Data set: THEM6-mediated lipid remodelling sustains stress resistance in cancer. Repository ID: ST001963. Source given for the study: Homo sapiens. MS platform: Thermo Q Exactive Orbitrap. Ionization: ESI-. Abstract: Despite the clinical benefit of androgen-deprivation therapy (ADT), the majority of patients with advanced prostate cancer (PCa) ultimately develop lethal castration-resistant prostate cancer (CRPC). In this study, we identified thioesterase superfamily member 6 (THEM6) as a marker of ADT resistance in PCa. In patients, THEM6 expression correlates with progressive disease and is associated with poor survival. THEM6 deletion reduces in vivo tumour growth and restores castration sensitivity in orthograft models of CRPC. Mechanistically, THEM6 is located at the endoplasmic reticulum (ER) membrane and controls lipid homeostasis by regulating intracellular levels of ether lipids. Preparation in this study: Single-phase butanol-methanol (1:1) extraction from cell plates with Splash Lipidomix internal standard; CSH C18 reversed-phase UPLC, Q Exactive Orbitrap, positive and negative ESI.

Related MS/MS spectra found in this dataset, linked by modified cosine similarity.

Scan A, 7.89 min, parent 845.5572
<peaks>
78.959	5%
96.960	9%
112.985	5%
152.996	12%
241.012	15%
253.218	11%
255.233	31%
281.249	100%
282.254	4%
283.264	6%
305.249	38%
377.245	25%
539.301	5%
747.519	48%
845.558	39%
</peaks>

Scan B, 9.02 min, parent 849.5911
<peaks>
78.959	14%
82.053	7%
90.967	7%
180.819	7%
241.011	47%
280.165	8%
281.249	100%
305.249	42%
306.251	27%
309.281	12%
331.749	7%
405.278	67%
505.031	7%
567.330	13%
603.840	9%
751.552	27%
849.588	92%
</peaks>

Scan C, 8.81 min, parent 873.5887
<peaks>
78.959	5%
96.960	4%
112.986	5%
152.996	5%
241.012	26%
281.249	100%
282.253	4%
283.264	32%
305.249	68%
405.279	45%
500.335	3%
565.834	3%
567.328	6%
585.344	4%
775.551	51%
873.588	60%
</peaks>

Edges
C = A +C2H4 (28.032)
C = B +C2 (23.998)

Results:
C: Ion C47H86O12P-, likely [M-H]- of C47H87O12P; structure open. Likely class: Glycerophospholipids.
A: Ion C45H82O12P-, likely [M-H]- of C45H83O12P; structure open. Likely class: Glycerophospholipids.
B: Ion C45H86O12P-, likely [M-H]- of C45H87O12P; structure open. Likely class: Glycerophospholipids. Confidence 0.96.
